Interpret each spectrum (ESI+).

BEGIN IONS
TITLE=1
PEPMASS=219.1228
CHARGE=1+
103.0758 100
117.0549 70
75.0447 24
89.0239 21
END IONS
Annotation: C10H19O5+; most likely C10H18O5 as [M+H]+. No structure assigned. Confidence 0.96. Eluted at 429 s.
Peaks: m/z 75.0447 C3H7O2+ | m/z 89.0239 C3H5O3+ | m/z 103.0758 C5H11O2+ | m/z 117.0549 C5H9O3+
Possible structures for C10H18O5 [M+H]+ (probability): diethyl 2-ethoxy-2-methylpropanedioate, CCOC(=O)C(C)(OCC)C(=O)OCC, p=8% | ethyl 4,4-diethoxy-2-oxobutanoate, CCOC(=O)C(=O)CC(OCC)OCC, p=7% | ethyl 4,4-diethoxy-3-oxobutanoate, CCOC(=O)CC(=O)C(OCC)OCC, p=4% | none of these, p=81%

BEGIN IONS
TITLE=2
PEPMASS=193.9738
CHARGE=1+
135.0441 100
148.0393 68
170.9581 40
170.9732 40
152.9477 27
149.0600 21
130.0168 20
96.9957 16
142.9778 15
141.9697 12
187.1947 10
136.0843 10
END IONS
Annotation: No annotation. Eluted at 373 s.

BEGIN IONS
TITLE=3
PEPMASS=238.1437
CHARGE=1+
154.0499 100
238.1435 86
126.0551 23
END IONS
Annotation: C13H20NO3+; most likely C13H19NO3 as [M+H]+. No structure assigned. Confidence 0.99. Eluted at 384 s.
Peaks: m/z 126.0551 C6H8NO2+ | m/z 154.0499 C7H8NO3+ (loss of C6H12) | m/z 238.1435 C13H20NO3+ (precursor)

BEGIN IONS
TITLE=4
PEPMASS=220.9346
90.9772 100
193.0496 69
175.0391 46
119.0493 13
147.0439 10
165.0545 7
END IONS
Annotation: No annotation. Eluted at 416 s.

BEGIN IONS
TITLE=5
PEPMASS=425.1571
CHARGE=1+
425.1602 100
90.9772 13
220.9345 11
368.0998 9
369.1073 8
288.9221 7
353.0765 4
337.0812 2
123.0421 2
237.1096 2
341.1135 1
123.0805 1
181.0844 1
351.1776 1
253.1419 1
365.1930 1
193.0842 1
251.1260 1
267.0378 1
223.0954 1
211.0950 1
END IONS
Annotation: No confident match or formula. Eluted at 399 s.

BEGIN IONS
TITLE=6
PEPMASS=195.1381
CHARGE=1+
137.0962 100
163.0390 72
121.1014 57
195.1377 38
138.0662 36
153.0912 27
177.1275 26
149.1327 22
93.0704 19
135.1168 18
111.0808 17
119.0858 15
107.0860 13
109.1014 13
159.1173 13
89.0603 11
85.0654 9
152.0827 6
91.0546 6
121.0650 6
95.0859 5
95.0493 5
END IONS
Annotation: The ion is C12H19O2+. Confidence 1.00. Eluted at 400 s.
Peaks: m/z 85.0654 C5H9O+ | m/z 91.0546 C7H7+ | m/z 93.0704 C7H9+ | m/z 95.0493 C6H7O+ | m/z 95.0859 C7H11+ | m/z 107.0860 C8H11+ (loss of C4H8O2) | m/z 109.1014 C8H13+ (loss of C4H6O2) | m/z 111.0808 C7H11O+ (loss of C5H8O) | m/z 119.0858 C9H11+ (loss of C3H8O2) | m/z 121.0650 C8H9O+ (loss of C4H10O) | m/z 121.1014 C9H13+ (loss of C3H6O2) | m/z 135.1168 C10H15+ (loss of C2H4O2) | m/z 137.0962 C9H13O+ (loss of C3H6O) | m/z 149.1327 C11H17+ (loss of CH2O2) | m/z 153.0912 C9H13O2+ (loss of C3H6) | m/z 159.1173 C12H15+ (loss of 2 H2O) | m/z 177.1275 C12H17O+ (loss of H2O) | m/z 195.1377 C12H19O2+ (precursor)

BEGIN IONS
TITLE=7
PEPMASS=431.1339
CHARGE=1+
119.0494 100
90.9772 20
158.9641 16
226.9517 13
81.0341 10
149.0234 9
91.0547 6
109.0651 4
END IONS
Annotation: C22H23O9+; most likely C22H22O9 as [M+H]+. No structure assigned. Class: Benzene and substituted derivatives. Confidence 0.93. Eluted at 372 s.
Peaks: m/z 81.0341 C5H5O+ | m/z 91.0547 C7H7+ | m/z 109.0651 C7H9O+ | m/z 119.0494 C8H7O+ | m/z 149.0234 C8H5O3+

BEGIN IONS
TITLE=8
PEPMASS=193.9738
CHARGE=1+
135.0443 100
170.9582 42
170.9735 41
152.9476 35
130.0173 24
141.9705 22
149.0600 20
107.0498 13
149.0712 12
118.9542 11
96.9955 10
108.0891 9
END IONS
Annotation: Not annotated. Eluted at 391 s.

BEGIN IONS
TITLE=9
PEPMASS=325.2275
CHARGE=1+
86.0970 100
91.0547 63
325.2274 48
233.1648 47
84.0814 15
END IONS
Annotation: [M]+, C21H29N2O, CC[N+](CC)(CC(=O)Nc1c(C)cccc1C)Cc1ccccc1, Denatonium [level 2]. Belongs to Organic acids and derivatives > Carboxylic acids and derivatives. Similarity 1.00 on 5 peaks. Eluted at 403 s.
Peaks: m/z 84.0814 C5H10N+ | m/z 86.0970 C5H12N+ | m/z 91.0547 C7H7+ benzyl/tropylium | m/z 233.1648 C14H21N2O+ (loss of C7H8) | m/z 325.2274 C21H29N2O+ (precursor)

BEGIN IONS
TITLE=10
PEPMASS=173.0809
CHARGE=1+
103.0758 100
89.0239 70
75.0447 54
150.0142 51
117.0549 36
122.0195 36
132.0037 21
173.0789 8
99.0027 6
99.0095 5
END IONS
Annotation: The ion is C8H13O4+. Confidence 0.95. Eluted at 433 s.
Peaks: m/z 75.0447 C3H7O2+ (loss of C5H6O2) | m/z 89.0239 C3H5O3+ (loss of C5H8O) | m/z 103.0758 C5H11O2+ (loss of C3H2O2) | m/z 117.0549 C5H9O3+ (loss of C3H4O)

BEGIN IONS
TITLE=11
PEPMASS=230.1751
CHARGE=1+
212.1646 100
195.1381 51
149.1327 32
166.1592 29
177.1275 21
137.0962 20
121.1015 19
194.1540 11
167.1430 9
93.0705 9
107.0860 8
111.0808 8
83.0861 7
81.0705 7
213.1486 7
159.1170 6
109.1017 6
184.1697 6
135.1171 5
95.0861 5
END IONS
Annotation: C12H24NO3+; most likely C12H23NO3 as [M+H]+. No structure assigned. Class: Fatty Acyls. Confidence 0.97. Eluted at 395 s.
Peaks: m/z 81.0705 C6H9+ | m/z 83.0861 C6H11+ | m/z 93.0705 C7H9+ | m/z 95.0861 C7H11+ | m/z 107.0860 C8H11+ | m/z 109.1017 C8H13+ | m/z 111.0808 C7H11O+ | m/z 121.1015 C9H13+ | m/z 135.1171 C10H15+ (loss of C2H9NO3) | m/z 137.0962 C9H13O+ (loss of C3H11NO2) | m/z 149.1327 C11H17+ (loss of CH7NO3) | m/z 159.1170 C12H15+ (loss of H9NO3) | m/z 166.1592 C11H20N+ (loss of CH2O2 + H2O) | m/z 167.1430 C11H19O+ (loss of CH5NO2) | m/z 177.1275 C12H17O+ (loss of 2 H2O + NH3) | m/z 184.1697 C11H22NO+ (loss of CH2O2) | m/z 194.1540 C12H20NO+ (loss of 2 H2O) | m/z 195.1381 C12H19O2+ (loss of H2O + NH3) | m/z 212.1646 C12H22NO2+ (loss of H2O) | m/z 213.1486 C12H21O3+ (loss of NH3)
Possible structures for C12H23NO3 [M+H]+ (probability): 12-amino-12-oxododecanoic acid, NC(=O)CCCCCCCCCCC(=O)O (in silico), p=21% | none of these, p=79%

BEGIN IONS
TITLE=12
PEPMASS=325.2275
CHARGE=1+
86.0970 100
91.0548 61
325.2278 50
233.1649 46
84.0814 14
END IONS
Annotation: Level 2: Denatonium | C21H29N2O | [M]+ | CC[N+](CC)(CC(=O)Nc1c(C)cccc1C)Cc1ccccc1. Class: Organic acids and derivatives / Carboxylic acids and derivatives. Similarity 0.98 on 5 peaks. Eluted at 386 s.
Peaks: m/z 84.0814 C5H10N+ | m/z 86.0970 C5H12N+ | m/z 91.0548 C7H7+ benzyl/tropylium | m/z 233.1649 C14H21N2O+ (loss of C7H8) | m/z 325.2278 C21H29N2O+ (precursor)

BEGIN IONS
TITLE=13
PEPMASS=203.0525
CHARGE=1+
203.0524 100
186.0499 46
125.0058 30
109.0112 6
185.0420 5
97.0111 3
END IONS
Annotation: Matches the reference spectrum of Diphenylsulfoxide. Formula C12H10OS, ion [M+H]+, structure O=S(c1ccccc1)c1ccccc1. Eluted at 428 s.
Peaks: m/z 97.0111 C5H5S+ | m/z 109.0112 C6H5S+ (loss of C6H6O) | m/z 125.0058 C6H5OS+ (*S(=O)c1ccccc1) | m/z 185.0420 C12H9S+ (loss of H2O) | m/z 186.0499 C12H10S+• | m/z 203.0524 C12H11OS+ (precursor)

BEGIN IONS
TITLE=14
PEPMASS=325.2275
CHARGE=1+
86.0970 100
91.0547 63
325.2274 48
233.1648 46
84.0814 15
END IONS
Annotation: Level 2: Denatonium | C21H29N2O | [M]+ | C(C)[N+](CC)(CC(=O)Nc1c(C)cccc1C)Cc1ccccc1. (Carboxylic acids and derivatives). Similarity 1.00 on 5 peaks. Eluted at 392 s.
Peaks: m/z 84.0814 C5H10N+ | m/z 86.0970 C5H12N+ | m/z 91.0547 C7H7+ benzyl/tropylium | m/z 233.1648 C14H21N2O+ (loss of C7H8) | m/z 325.2274 C21H29N2O+ (precursor)

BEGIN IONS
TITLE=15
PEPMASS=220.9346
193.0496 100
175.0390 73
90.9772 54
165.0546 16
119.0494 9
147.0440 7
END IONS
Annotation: Not annotated. Eluted at 422 s.

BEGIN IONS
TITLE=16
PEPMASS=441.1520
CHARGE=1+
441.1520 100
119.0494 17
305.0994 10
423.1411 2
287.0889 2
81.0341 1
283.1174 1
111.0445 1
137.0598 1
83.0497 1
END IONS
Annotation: C22H26NaO8+; most likely C22H26O8 as [M+Na]+. No structure assigned. Class: Benzene and substituted derivatives. Confidence 0.95. Eluted at 434 s.
Peaks: m/z 81.0341 C5H5O+ | m/z 83.0497 C5H7O+ | m/z 111.0445 C6H7O2+ | m/z 119.0494 C8H7O+ | m/z 137.0598 C8H9O2+ | m/z 287.0889 C14H16NaO5+ | m/z 441.1520 C22H26NaO8+ (precursor)

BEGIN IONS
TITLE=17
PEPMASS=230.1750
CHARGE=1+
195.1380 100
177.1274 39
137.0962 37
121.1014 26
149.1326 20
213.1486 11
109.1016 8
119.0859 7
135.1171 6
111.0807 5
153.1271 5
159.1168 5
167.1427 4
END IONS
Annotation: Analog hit: 2-((1S)-1-Hydroxypentyl)-4-methoxy-2,3-dihydropyran-6-one | CCCCC(O)C1CC(OC)=CC(=O)O1 | [M+NH4]+ | delta -1.9793 | +CH2 -O. That gives C12H20O3 ([M+NH4]+). The link is tentative. Eluted at 405 s.
Peaks: m/z 109.1016 C8H13+ | m/z 111.0807 C7H11O+ | m/z 119.0859 C9H11+ | m/z 121.1014 C9H13+ | m/z 135.1171 C10H15+ (loss of C2H9NO3) | m/z 137.0962 C9H13O+ (loss of C3H11NO2) | m/z 149.1326 C11H17+ (loss of CH7NO3) | m/z 153.1271 C10H17O+ (loss of C2H7NO2) | m/z 167.1427 C11H19O+ (loss of CH5NO2) | m/z 177.1274 C12H17O+ (loss of 2 H2O + NH3) | m/z 195.1380 C12H19O2+ (loss of H2O + NH3) | m/z 213.1486 C12H21O3+ (loss of NH3)

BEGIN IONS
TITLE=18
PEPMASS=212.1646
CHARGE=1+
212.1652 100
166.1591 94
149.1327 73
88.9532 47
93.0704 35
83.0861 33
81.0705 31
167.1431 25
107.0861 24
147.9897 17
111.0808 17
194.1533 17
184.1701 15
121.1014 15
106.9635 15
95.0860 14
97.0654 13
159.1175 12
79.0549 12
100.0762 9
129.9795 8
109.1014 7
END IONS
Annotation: The ion is C12H22NO2+. Confidence 1.00. Eluted at 390 s.
Peaks: m/z 79.0549 C6H7+ | m/z 81.0705 C6H9+ | m/z 83.0861 C6H11+ | m/z 93.0704 C7H9+ | m/z 95.0860 C7H11+ | m/z 97.0654 C6H9O+ | m/z 100.0762 C5H10NO+ | m/z 107.0861 C8H11+ | m/z 109.1014 C8H13+ | m/z 111.0808 C7H11O+ | m/z 121.1014 C9H13+ (loss of C3H9NO2) | m/z 149.1327 C11H17+ (loss of CH5NO2) | m/z 159.1175 C12H15+ (loss of 2 H2O + NH3) | m/z 166.1591 C11H20N+ (loss of CH2O2) | m/z 167.1431 C11H19O+ (loss of CH3NO) | m/z 184.1701 C11H22NO+ (loss of CO) | m/z 212.1652 C12H22NO2+ (precursor)
Possible structures (probability): azacyclotridecane-2,13-dione, O=C1CCCCCCCCCCC(=O)N1 as [M+H]+, p=16% | 12-amino-12-oxododecanoic acid, NC(=O)CCCCCCCCCCC(=O)O as [M+H-H2O]+ (in silico), p=9% | none of these, p=75%

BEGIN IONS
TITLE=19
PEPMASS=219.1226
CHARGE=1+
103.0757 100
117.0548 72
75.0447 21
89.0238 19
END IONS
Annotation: C10H19O5+; most likely C10H18O5 as [M+H]+. No structure assigned. Confidence 0.96. Eluted at 435 s.
Peaks: m/z 75.0447 C3H7O2+ | m/z 89.0238 C3H5O3+ | m/z 103.0757 C5H11O2+ | m/z 117.0548 C5H9O3+
Possible structures for C10H18O5 [M+H]+ (probability): diethyl 2-ethoxy-2-methylpropanedioate, CCOC(=O)C(C)(OCC)C(=O)OCC, p=8% | ethyl 4,4-diethoxy-2-oxobutanoate, CCOC(=O)C(=O)CC(OCC)OCC, p=7% | ethyl 4,4-diethoxy-3-oxobutanoate, CCOC(=O)CC(=O)C(OCC)OCC, p=4% | none of these, p=81%

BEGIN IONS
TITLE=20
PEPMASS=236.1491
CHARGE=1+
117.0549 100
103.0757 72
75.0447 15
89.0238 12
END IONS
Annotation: The ion is C10H22NO5+. Confidence 0.99. Eluted at 439 s.
Peaks: m/z 75.0447 C3H7O2+ | m/z 89.0238 C3H5O3+ | m/z 103.0757 C5H11O2+ | m/z 117.0549 C5H9O3+

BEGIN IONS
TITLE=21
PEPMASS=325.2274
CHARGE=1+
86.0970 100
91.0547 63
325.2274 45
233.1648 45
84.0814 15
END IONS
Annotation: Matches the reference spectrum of Denatonium. Formula C21H29N2O, ion [M]+, structure CC[N+](CC)(CC(=O)Nc1c(C)cccc1C)Cc1ccccc1. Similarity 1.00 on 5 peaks. Eluted at 408 s.
Peaks: m/z 84.0814 C5H10N+ | m/z 86.0970 C5H12N+ | m/z 91.0547 C7H7+ benzyl/tropylium | m/z 233.1648 C14H21N2O+ (loss of C7H8) | m/z 325.2274 C21H29N2O+ (precursor)

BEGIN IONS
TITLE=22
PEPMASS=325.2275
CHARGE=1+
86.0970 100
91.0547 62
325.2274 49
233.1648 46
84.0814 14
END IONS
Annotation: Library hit: Denatonium; C21H29N2O; [M]+; CC[N+](CC)(CC(=O)Nc1c(C)cccc1C)Cc1ccccc1. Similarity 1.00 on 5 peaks. Eluted at 398 s.
Peaks: m/z 84.0814 C5H10N+ | m/z 86.0970 C5H12N+ | m/z 91.0547 C7H7+ benzyl/tropylium | m/z 233.1648 C14H21N2O+ (loss of C7H8) | m/z 325.2274 C21H29N2O+ (precursor)

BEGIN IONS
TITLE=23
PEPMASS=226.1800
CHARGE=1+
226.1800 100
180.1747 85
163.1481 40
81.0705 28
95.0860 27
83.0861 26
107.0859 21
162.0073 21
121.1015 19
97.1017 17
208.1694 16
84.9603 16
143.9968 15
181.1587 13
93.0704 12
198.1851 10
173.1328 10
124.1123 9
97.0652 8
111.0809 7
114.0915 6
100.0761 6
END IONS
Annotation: The ion is C13H24NO2+. Confidence 1.00. Eluted at 436 s.
Peaks: m/z 81.0705 C6H9+ | m/z 83.0861 C6H11+ | m/z 93.0704 C7H9+ | m/z 95.0860 C7H11+ | m/z 97.0652 C6H9O+ | m/z 97.1017 C7H13+ | m/z 100.0761 C5H10NO+ | m/z 107.0859 C8H11+ | m/z 111.0809 C7H11O+ | m/z 114.0915 C6H12NO+ | m/z 121.1015 C9H13+ | m/z 124.1123 C8H14N+ | m/z 163.1481 C12H19+ (loss of CH5NO2) | m/z 173.1328 C13H17+ (loss of 2 H2O + NH3) | m/z 180.1747 C12H22N+ (loss of CH2O2) | m/z 181.1587 C12H21O+ (loss of CH3NO) | m/z 198.1851 C12H24NO+ (loss of CO) | m/z 208.1694 C13H22NO+ (loss of H2O) | m/z 226.1800 C13H24NO2+ (precursor)
Possible structures (probability): 13-amino-13-oxotridecanoic acid, NC(=O)CCCCCCCCCCCC(=O)O as [M+H-H2O]+ (in silico), p=9% | azacyclotetradecane-2,14-dione, O=C1CCCCCCCCCCCC(=O)N1 as [M+H]+, p=3% | 12-(methylamino)-12-oxododecanoic acid, CNC(=O)CCCCCCCCCCC(=O)O as [M+H-H2O]+, p=3% | none of these, p=85%

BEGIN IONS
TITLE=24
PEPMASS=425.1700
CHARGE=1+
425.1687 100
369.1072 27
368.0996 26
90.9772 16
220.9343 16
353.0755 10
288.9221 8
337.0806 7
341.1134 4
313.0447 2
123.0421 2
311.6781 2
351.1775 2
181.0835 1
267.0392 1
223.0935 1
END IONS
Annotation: No confident match or formula. Eluted at 403 s.

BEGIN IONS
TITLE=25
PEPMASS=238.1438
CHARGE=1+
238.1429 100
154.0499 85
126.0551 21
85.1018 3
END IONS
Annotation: No annotation. Eluted at 389 s.

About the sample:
Mass spectrometer: Q Exactive
Study design: Environmental metabolomics of seawater dissolved organic matter and sea spray aerosol collected during a spring dinoflagellate red tide at a coastal pier. Samples were taken on successive days to follow changes over the bloom.
Sample: method: positive mode; run type: blank
Project: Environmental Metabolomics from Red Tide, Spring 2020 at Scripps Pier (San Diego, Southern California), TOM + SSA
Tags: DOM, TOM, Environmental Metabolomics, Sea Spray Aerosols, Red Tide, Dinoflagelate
